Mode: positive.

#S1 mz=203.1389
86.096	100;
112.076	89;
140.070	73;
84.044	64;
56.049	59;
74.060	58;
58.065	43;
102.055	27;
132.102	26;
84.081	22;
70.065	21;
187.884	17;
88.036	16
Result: Composition C9H19N2O3+; not identified further. Confidence 1.00. Observed at 697 s. CE 50.
Peak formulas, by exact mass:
- 140.070 = C7H10NO2+ (C2H9NO lost)
- 132.102 = C6H14NO2+ (C3H5NO lost)
- 112.076 = C6H10NO+ (C3H9NO2 lost)
- 102.055 = C4H8NO2+
- 86.096 = C5H12N+
- 84.081 = C5H10N+
- 84.044 = C4H6NO+
- 74.060 = C3H8NO+
- 70.065 = C4H8N+
- 58.065 = C3H8N+
- 56.049 = C3H6N+

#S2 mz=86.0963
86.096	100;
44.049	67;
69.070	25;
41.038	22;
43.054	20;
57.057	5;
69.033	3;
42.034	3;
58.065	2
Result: Composition C5H12N+; not identified further. Confidence 1.00. Observed at 698 s. CE 50.
Peak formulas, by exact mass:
- 86.096 = C5H12N+ precursor
- 69.070 = C5H9+ (NH3 lost)
- 44.049 = C2H6N+ (C3H6 lost)
- 43.054 = C3H7+ (C2H5N lost)
- 42.034 = C2H4N+ (C3H8 lost)
- 41.038 = C3H5+ (C2H7N lost)

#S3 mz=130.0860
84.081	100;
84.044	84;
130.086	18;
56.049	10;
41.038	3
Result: Composition C6H12NO2+; not identified further. May be an in-source fragment. Confidence 1.00. Observed at 698 s. CE 50.
Peak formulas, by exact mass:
- 130.086 = C6H12NO2+ precursor
- 84.081 = C5H10N+ (CH2O2 lost)
- 84.044 = C4H6NO+ (C2H6O lost)
- 56.049 = C3H6N+ (C3H6O2 lost)

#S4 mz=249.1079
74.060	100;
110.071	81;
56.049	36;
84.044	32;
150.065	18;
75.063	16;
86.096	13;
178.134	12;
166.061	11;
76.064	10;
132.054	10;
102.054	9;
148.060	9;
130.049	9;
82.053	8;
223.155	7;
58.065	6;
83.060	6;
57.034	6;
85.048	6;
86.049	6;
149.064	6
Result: Ion C9H17N2O6+, likely [M+H]+ of C9H16N2O6; structure open. Class: Carboxylic acids and derivatives. Confidence 1.00. Observed at 698 s. CE 50.
Structure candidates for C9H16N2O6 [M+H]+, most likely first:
- Thr-Glu, CC(O)C(N)C(=O)NC(CCC(=O)O)C(=O)O (0.41)
- something else (0.59)
Peak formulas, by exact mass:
- 148.060 = C5H10NO4+
- 130.049 = C5H8NO3+
- 102.054 = C4H8NO2+
- 86.096 = C5H12N+
- 84.044 = C4H6NO+
- 83.060 = C4H7N2+
- 74.060 = C3H8NO+
- 58.065 = C3H8N+
- 57.034 = C3H5O+
- 56.049 = C3H6N+

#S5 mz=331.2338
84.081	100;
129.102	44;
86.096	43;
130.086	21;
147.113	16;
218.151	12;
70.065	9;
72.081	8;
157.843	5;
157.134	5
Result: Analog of isoleucylisoleucyllysine (CCC(C)C(N)C(=O)NC(C(=O)NC(CCCCN)C(=O)O)C(C)CC); mass difference -42.0470, -C3H6. 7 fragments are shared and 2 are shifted. Likely C15H30N4O4, observed as [M+H]+. The link is tentative. Observed at 698 s. CE 50.
Peak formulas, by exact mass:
- 157.134 = C8H17N2O+
- 147.113 = C6H15N2O2+
- 130.086 = C6H12NO2+
- 129.102 = C6H13N2O+
- 86.096 = C5H12N+
- 84.081 = C5H10N+
- 72.081 = C4H10N+
- 70.065 = C4H8N+

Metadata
Species: Escherichia coli
Instrument: Thermo Orbitrap Exploris 240
Material: culture supernatant
Strain: clinical isolate
Dose: 4x MIC
Time: 4 h
Project: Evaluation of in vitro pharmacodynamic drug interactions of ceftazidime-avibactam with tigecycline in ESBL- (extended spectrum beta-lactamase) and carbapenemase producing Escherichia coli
